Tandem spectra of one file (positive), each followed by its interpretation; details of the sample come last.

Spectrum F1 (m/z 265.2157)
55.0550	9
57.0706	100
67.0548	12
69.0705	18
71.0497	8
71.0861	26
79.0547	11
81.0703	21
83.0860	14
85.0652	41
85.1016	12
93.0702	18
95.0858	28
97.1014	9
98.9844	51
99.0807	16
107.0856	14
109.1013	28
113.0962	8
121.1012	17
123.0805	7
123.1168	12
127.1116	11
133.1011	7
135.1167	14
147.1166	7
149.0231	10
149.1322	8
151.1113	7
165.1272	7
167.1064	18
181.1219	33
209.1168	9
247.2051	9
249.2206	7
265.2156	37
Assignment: The ion is C17H29O2+. Observed at 326 s.
Annotated peaks: 55.0550: C4H7+; 57.0706: C4H9+; 67.0548: C5H7+; 69.0705: C5H9+; 71.0497: C4H7O+; 71.0861: C5H11+; 79.0547: C6H7+; 81.0703: C6H9+; 83.0860: C6H11+; 85.0652: C5H9O+; 85.1016: C6H13+; 93.0702: C7H9+; 95.0858: C7H11+; 97.1014: C7H13+; 99.0807: C6H11O+; 107.0856: C8H11+; 109.1013: C8H13+; 113.0962: C7H13O+; 123.0805: C8H11O+; 127.1116: C8H15O+; 133.1011: C10H13+; 147.1166: C11H15+; 149.1322: C11H17+; 151.1113: C10H15O+; 165.1272: C11H17O+; 167.1064: C10H15O2+ (loss of C7H14); 181.1219: C11H17O2+ (loss of C6H12); 247.2051: C17H27O+ (loss of H2O); 265.2156: precursor

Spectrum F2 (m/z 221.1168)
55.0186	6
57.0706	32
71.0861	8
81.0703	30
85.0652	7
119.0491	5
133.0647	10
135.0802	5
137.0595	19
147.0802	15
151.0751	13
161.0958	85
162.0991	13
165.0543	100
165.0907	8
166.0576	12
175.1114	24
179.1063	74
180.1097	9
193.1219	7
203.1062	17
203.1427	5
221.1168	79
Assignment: The ion is C13H17O3+. Observed at 327 s.
Annotated peaks: 55.0186: C3H3O+; 57.0706: C4H9+; 71.0861: C5H11+; 81.0703: C6H9+; 85.0652: C5H9O+; 119.0491: C8H7O+; 133.0647: C9H9O+ (loss of C4H8O2); 135.0802: C9H11O+ (loss of C4H6O2); 137.0595: C8H9O2+ (loss of C5H8O); 147.0802: C10H11O+ (loss of C3H6O2); 151.0751: C9H11O2+ (loss of C4H6O); 161.0958: C11H13O+ (loss of C2H4O2); 165.0543: C9H9O3+ (loss of C4H8); 165.0907: C10H13O2+ (loss of C3H4O); 175.1114: C12H15O+ (loss of CH2O2); 179.1063: C11H15O2+ (loss of C2H2O); 193.1219: C12H17O2+ (loss of CO); 203.1062: C13H15O2+ (loss of H2O); 221.1168: precursor

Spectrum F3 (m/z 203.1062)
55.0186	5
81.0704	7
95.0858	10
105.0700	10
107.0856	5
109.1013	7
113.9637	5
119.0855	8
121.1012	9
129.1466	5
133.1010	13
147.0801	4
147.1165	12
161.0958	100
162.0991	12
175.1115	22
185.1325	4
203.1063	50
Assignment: The ion is C13H15O2+. Observed at 328 s.
Annotated peaks: 55.0186: C3H3O+; 81.0704: C6H9+; 95.0858: C7H11+; 105.0700: C8H9+ (loss of C5H6O2); 107.0856: C8H11+ (loss of C5H4O2); 119.0855: C9H11+ (loss of C4H4O2); 133.1010: C10H13+ (loss of C3H2O2); 147.0801: C10H11O+ (loss of C3H4O); 147.1165: C11H15+ (loss of C2O2); 161.0958: C11H13O+ (loss of C2H2O); 175.1115: C12H15O+ (loss of CO); 203.1063: precursor

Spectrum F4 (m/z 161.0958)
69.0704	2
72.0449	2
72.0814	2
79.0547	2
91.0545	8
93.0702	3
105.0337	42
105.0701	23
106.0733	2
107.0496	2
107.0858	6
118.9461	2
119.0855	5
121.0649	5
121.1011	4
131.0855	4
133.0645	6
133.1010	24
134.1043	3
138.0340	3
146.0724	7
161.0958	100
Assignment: The ion is C11H13O+. Possibly an in-source product of F2. Observed at 328 s.
Annotated peaks: 69.0704: C5H9+ (loss of C6H4O); 79.0547: C6H7+ (loss of C5H6O); 91.0545: C7H7+ (loss of C4H6O); 93.0702: C7H9+ (loss of C4H4O); 105.0337: C7H5O+ (loss of C4H8); 105.0701: C8H9+ (loss of C3H4O); 107.0496: C7H7O+ (loss of C4H6); 107.0858: C8H11+ (loss of C3H2O); 119.0855: C9H11+ (loss of C2H2O); 121.0649: C8H9O+ (loss of C3H4); 131.0855: C10H11+ (loss of CH2O); 133.0645: C9H9O+ (loss of C2H4); 133.1010: C10H13+ (loss of CO); 146.0724: C10H10O+•; 161.0958: precursor

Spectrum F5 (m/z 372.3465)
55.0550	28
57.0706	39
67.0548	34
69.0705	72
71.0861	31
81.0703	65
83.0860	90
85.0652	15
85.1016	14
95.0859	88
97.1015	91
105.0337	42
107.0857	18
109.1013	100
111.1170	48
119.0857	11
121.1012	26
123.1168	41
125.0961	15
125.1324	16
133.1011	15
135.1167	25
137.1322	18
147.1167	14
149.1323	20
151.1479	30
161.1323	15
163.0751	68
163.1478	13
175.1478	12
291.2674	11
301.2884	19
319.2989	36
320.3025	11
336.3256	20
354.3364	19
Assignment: The ion is C22H46NO3+. Observed at 329 s.
Annotated peaks: 55.0550: C4H7+; 57.0706: C4H9+; 67.0548: C5H7+; 69.0705: C5H9+; 71.0861: C5H11+; 81.0703: C6H9+; 83.0860: C6H11+; 85.0652: C5H9O+; 85.1016: C6H13+; 95.0859: C7H11+; 97.1015: C7H13+; 107.0857: C8H11+; 109.1013: C8H13+; 111.1170: C8H15+; 119.0857: C9H11+; 125.0961: C8H13O+; 125.1324: C9H17+; 133.1011: C10H13+; 137.1322: C10H17+; 147.1167: C11H15+; 149.1323: C11H17+; 151.1479: C11H19+; 161.1323: C12H17+; 163.1478: C12H19+; 175.1478: C13H19+; 301.2884: C22H37+ (loss of H9NO3); 319.2989: C22H39O+ (loss of 2 H2O + NH3); 336.3256: C22H42NO+ (loss of 2 H2O); 354.3364: C22H44NO2+ (loss of H2O)

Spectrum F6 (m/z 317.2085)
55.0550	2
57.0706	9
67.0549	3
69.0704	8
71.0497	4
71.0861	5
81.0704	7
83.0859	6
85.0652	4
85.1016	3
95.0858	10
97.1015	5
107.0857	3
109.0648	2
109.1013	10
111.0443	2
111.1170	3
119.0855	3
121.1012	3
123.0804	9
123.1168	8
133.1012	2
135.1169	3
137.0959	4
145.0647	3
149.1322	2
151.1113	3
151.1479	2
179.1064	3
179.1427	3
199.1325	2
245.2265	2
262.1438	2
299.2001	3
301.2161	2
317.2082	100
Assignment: The ion is C18H30NaO3+. Another ion of the same compound would help confirm this. Observed at 330 s.
Annotated peaks: 55.0550: C4H7+; 57.0706: C4H9+; 67.0549: C5H7+; 69.0704: C5H9+; 71.0497: C4H7O+; 71.0861: C5H11+; 81.0704: C6H9+; 83.0859: C6H11+; 85.0652: C5H9O+; 85.1016: C6H13+; 95.0858: C7H11+; 97.1015: C7H13+; 107.0857: C8H11+; 109.0648: C7H9O+; 109.1013: C8H13+; 111.0443: C6H7O2+; 111.1170: C8H15+; 119.0855: C9H11+; 123.0804: C8H11O+; 133.1012: C10H13+; 137.0959: C9H13O+; 145.0647: C10H9O+; 149.1322: C11H17+; 151.1113: C10H15O+; 151.1479: C11H19+; 179.1064: C11H15O2+; 179.1427: C12H19O+; 199.1325: C11H19O3+; 317.2082: precursor

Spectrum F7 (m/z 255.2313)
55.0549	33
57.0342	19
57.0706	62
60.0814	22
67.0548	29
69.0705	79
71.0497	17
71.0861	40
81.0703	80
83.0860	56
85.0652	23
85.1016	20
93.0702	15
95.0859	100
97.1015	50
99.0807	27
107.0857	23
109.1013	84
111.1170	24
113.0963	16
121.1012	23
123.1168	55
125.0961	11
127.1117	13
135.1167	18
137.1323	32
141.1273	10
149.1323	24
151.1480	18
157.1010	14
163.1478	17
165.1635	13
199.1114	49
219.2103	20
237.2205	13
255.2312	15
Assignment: The ion is C16H31O2+. Observed at 331 s.
Annotated peaks: 55.0549: C4H7+; 57.0342: C3H5O+; 57.0706: C4H9+; 67.0548: C5H7+; 69.0705: C5H9+; 71.0497: C4H7O+; 71.0861: C5H11+; 81.0703: C6H9+; 83.0860: C6H11+; 85.0652: C5H9O+; 85.1016: C6H13+; 93.0702: C7H9+; 95.0859: C7H11+; 97.1015: C7H13+; 99.0807: C6H11O+; 107.0857: C8H11+; 109.1013: C8H13+; 111.1170: C8H15+; 113.0963: C7H13O+; 125.0961: C8H13O+; 127.1117: C8H15O+; 137.1323: C10H17+; 141.1273: C9H17O+; 151.1480: C11H19+; 165.1635: C12H21+ (loss of C4H10O2); 219.2103: C16H27+ (loss of 2 H2O); 255.2312: precursor

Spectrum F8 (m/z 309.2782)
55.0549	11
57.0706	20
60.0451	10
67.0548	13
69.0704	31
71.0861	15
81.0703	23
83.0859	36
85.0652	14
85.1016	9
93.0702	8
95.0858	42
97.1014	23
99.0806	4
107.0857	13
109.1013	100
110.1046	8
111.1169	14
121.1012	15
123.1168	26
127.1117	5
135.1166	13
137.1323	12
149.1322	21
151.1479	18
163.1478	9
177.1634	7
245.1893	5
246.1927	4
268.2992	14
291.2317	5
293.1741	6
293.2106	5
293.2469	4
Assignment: The ion is C20H37O2+. Class: Fatty Acyls. Observed at 331 s.
Annotated peaks: 55.0549: C4H7+; 57.0706: C4H9+; 67.0548: C5H7+; 69.0704: C5H9+; 71.0861: C5H11+; 81.0703: C6H9+; 83.0859: C6H11+; 85.0652: C5H9O+; 85.1016: C6H13+; 93.0702: C7H9+; 95.0858: C7H11+; 97.1014: C7H13+; 99.0806: C6H11O+; 107.0857: C8H11+; 109.1013: C8H13+; 111.1169: C8H15+; 127.1117: C8H15O+; 137.1323: C10H17+; 149.1322: C11H17+; 151.1479: C11H19+; 163.1478: C12H19+; 177.1634: C13H21+; 293.2469: C19H33O2+ (loss of CH4)

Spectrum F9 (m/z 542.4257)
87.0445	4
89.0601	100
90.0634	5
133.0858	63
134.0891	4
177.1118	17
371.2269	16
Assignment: Likely formula C27H56O9 ([M+NH4]+, ion C27H60NO9+). Class: Organooxygen compounds. Observed at 332 s.
Annotated peaks: 87.0445: C4H7O2+; 89.0601: C4H9O2+; 133.0858: C6H13O3+; 177.1118: C8H17O4+; 371.2269: C16H35O9+
Possible structures for C27H56O9 [M+NH4]+ (probability): 18% CCCCCCCCCCCOCCOCCOCCOCCOCCOCCOCCOCCO; 10% CCCCCCCCCC(C)OCCOCCOCCOCCOCCOCCOCCOCCO (in silico); 4% CCCCCCCCC(CC)OCCOCCOCCOCCOCCOCCOCCOCCO (in silico); 68% not listed

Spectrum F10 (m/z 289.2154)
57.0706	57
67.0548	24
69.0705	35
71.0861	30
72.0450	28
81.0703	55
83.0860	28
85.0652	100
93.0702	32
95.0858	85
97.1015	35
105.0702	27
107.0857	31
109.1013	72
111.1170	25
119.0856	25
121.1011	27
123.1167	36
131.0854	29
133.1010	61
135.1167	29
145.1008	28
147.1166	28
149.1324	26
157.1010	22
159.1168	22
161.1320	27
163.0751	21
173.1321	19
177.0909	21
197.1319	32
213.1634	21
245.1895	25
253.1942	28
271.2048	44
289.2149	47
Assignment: The ion is C19H29O2+. Observed at 332 s.
Annotated peaks: 57.0706: C4H9+; 67.0548: C5H7+; 69.0705: C5H9+; 71.0861: C5H11+; 81.0703: C6H9+; 83.0860: C6H11+; 85.0652: C5H9O+; 93.0702: C7H9+; 95.0858: C7H11+; 97.1015: C7H13+; 105.0702: C8H9+; 107.0857: C8H11+; 109.1013: C8H13+; 111.1170: C8H15+; 119.0856: C9H11+; 131.0854: C10H11+; 133.1010: C10H13+; 145.1008: C11H13+; 147.1166: C11H15+; 149.1324: C11H17+; 157.1010: C12H13+; 159.1168: C12H15+; 161.1320: C12H17+; 163.0751: C10H11O2+; 173.1321: C13H17+; 177.0909: C11H13O2+; 213.1634: C16H21+ (loss of C3H8O2); 245.1895: C17H25O+ (loss of C2H4O); 289.2149: precursor

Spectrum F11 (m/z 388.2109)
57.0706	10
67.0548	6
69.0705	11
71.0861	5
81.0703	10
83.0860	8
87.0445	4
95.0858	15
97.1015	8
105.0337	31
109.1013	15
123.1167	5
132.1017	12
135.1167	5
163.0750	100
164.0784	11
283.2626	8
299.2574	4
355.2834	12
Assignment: The ion is C22H30NO5+. Observed at 333 s.
Annotated peaks: 57.0706: C4H9+; 67.0548: C5H7+; 69.0705: C5H9+; 71.0861: C5H11+; 81.0703: C6H9+; 83.0860: C6H11+; 87.0445: C4H7O2+; 95.0858: C7H11+; 97.1015: C7H13+; 105.0337: C7H5O+; 109.1013: C8H13+; 163.0750: C10H11O2+

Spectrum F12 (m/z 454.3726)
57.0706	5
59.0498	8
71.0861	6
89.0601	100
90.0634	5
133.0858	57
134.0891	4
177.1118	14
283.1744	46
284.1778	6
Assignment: Likely formula C23H48O7 ([M+NH4]+, ion C23H52NO7+). Class: Organooxygen compounds. Observed at 334 s.
Annotated peaks: 57.0706: C4H9+; 59.0498: C3H7O+; 71.0861: C5H11+; 89.0601: C4H9O2+; 133.0858: C6H13O3+; 177.1118: C8H17O4+; 283.1744: C12H27O7+
Possible structures for C23H48O7 [M+NH4]+ (probability): 13% CCCCCCCCCCCOCCOCCOCCOCCOCCOCCO; 11% CCCCCCCCCC(C)OCCOCCOCCOCCOCCOCCO (in silico); 3% CCCCCCC(CCCC)OCCOCCOCCOCCOCCOCCO; 3% CCCCCCCCC(CC)OCCOCCOCCOCCOCCOCCO (in silico); 70% not listed

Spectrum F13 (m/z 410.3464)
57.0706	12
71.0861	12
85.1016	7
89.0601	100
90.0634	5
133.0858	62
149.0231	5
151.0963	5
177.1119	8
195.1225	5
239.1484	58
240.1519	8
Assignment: Likely formula C21H44O6 ([M+NH4]+, ion C21H48NO6+). Class: Organooxygen compounds. Observed at 334 s.
Annotated peaks: 57.0706: C4H9+; 71.0861: C5H11+; 85.1016: C6H13+; 151.0963: C6H15O4+; 195.1225: C8H19O5+; 239.1484: C10H23O6+
Possible structures for C21H44O6 [M+NH4]+ (probability): 43% 2-[2-[2-[2-(2-undecoxyethoxy)ethoxy]ethoxy]ethoxy]ethanol, CCCCCCCCCCCOCCOCCOCCOCCOCCO; 19% CCCCCCCCCC(C)OCCOCCOCCOCCOCCO; 6% CCCCCCCCC(CC)OCCOCCOCCOCCOCCO; 32% not listed

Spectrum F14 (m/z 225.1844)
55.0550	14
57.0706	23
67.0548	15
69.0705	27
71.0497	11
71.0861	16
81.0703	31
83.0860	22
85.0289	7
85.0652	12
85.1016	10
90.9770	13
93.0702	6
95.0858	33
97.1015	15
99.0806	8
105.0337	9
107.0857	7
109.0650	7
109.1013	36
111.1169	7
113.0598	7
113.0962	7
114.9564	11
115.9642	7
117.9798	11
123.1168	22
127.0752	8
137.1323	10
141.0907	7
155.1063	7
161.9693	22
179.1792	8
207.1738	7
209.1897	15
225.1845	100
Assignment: The ion is C14H25O2+. Observed at 337 s.
Annotated peaks: 55.0550: C4H7+; 57.0706: C4H9+; 67.0548: C5H7+; 69.0705: C5H9+; 71.0497: C4H7O+; 71.0861: C5H11+; 81.0703: C6H9+; 83.0860: C6H11+; 85.0289: C4H5O2+; 85.0652: C5H9O+; 85.1016: C6H13+; 93.0702: C7H9+; 95.0858: C7H11+; 97.1015: C7H13+; 99.0806: C6H11O+; 107.0857: C8H11+; 109.0650: C7H9O+; 109.1013: C8H13+; 111.1169: C8H15+; 113.0598: C6H9O2+; 113.0962: C7H13O+; 127.0752: C7H11O2+ (loss of C7H14); 137.1323: C10H17+ (loss of C4H8O2); 141.0907: C8H13O2+ (loss of C6H12); 155.1063: C9H15O2+ (loss of C5H10); 179.1792: C13H23+ (loss of CH2O2); 207.1738: C14H23O+ (loss of H2O); 225.1845: precursor

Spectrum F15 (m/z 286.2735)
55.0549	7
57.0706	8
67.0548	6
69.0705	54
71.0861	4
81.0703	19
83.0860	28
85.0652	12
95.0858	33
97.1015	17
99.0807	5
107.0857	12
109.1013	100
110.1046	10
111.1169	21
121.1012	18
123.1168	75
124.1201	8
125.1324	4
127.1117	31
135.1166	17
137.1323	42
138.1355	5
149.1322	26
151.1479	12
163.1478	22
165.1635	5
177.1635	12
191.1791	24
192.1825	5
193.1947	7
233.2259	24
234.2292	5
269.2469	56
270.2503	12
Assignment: Likely formula C17H32O2 ([M+NH4]+, ion C17H36NO2+). Observed at 338 s.
Annotated peaks: 55.0549: C4H7+; 57.0706: C4H9+; 67.0548: C5H7+; 69.0705: C5H9+; 71.0861: C5H11+; 81.0703: C6H9+; 83.0860: C6H11+; 85.0652: C5H9O+; 95.0858: C7H11+; 97.1015: C7H13+; 99.0807: C6H11O+; 107.0857: C8H11+; 109.1013: C8H13+; 111.1169: C8H15+; 125.1324: C9H17+; 127.1117: C8H15O+; 137.1323: C10H17+; 149.1322: C11H17+; 151.1479: C11H19+; 191.1791: C14H23+ (loss of C3H13NO2); 193.1947: C14H25+ (loss of C3H11NO2); 233.2259: C17H29+ (loss of 2 H2O + NH3); 269.2469: C17H33O2+ (loss of NH3)

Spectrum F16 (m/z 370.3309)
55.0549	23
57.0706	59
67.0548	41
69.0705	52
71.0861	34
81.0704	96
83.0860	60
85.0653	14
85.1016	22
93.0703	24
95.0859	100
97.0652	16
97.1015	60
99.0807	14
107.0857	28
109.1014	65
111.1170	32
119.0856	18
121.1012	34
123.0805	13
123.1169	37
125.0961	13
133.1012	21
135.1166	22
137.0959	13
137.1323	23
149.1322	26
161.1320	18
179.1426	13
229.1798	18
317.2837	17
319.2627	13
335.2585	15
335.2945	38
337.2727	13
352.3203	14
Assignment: Likely formula C22H43NO3 ([M+H]+, ion C22H44NO3+). Observed at 338 s.
Annotated peaks: 55.0549: C4H7+; 57.0706: C4H9+; 67.0548: C5H7+; 69.0705: C5H9+; 71.0861: C5H11+; 81.0704: C6H9+; 83.0860: C6H11+; 85.0653: C5H9O+; 85.1016: C6H13+; 93.0703: C7H9+; 95.0859: C7H11+; 97.0652: C6H9O+; 97.1015: C7H13+; 99.0807: C6H11O+; 107.0857: C8H11+; 109.1014: C8H13+; 111.1170: C8H15+; 119.0856: C9H11+; 123.0805: C8H11O+; 125.0961: C8H13O+; 133.1012: C10H13+; 137.0959: C9H13O+; 137.1323: C10H17+; 149.1322: C11H17+; 161.1320: C12H17+; 179.1426: C12H19O+; 229.1798: C13H25O3+; 317.2837: C22H37O+ (loss of 2 H2O + NH3); 335.2945: C22H39O2+ (loss of H2O + NH3); 352.3203: C22H42NO2+ (loss of H2O)

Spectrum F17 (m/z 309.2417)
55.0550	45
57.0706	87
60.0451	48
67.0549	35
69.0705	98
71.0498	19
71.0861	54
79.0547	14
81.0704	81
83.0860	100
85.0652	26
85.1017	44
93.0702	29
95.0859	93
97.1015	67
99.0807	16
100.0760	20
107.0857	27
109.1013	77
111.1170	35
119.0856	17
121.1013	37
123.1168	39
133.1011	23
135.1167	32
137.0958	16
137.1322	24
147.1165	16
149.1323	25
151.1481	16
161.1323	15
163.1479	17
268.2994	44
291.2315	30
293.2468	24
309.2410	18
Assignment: The ion is C19H33O3+. Observed at 338 s.
Annotated peaks: 55.0550: C4H7+; 57.0706: C4H9+; 67.0549: C5H7+; 69.0705: C5H9+; 71.0498: C4H7O+; 71.0861: C5H11+; 79.0547: C6H7+; 81.0704: C6H9+; 83.0860: C6H11+; 85.0652: C5H9O+; 85.1017: C6H13+; 93.0702: C7H9+; 95.0859: C7H11+; 97.1015: C7H13+; 99.0807: C6H11O+; 107.0857: C8H11+; 109.1013: C8H13+; 111.1170: C8H15+; 119.0856: C9H11+; 133.1011: C10H13+; 137.0958: C9H13O+; 137.1322: C10H17+; 147.1165: C11H15+; 149.1323: C11H17+; 151.1481: C11H19+; 161.1323: C12H17+; 163.1479: C12H19+; 291.2315: C19H31O2+ (loss of H2O); 309.2410: precursor

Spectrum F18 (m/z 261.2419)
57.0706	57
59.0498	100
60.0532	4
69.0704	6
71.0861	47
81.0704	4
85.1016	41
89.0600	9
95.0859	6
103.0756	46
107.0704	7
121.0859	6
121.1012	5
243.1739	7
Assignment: Likely formula C15H32O3 ([M+H]+, ion C15H33O3+). Class: Organooxygen compounds. Observed at 339 s.
Annotated peaks: 57.0706: C4H9+; 59.0498: C3H7O+; 69.0704: C5H9+; 71.0861: C5H11+; 81.0704: C6H9+; 85.1016: C6H13+; 95.0859: C7H11+; 103.0756: C5H11O2+; 107.0704: C4H11O3+
Possible structures for C15H32O3 [M+H]+ (probability): 45% 1-[2-(2-methoxyethoxy)ethoxy]decane, CCCCCCCCCCOCCOCCOC; 55% not listed

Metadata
Mass spectrometer: Q Exactive
Run details: run type: blank
Title: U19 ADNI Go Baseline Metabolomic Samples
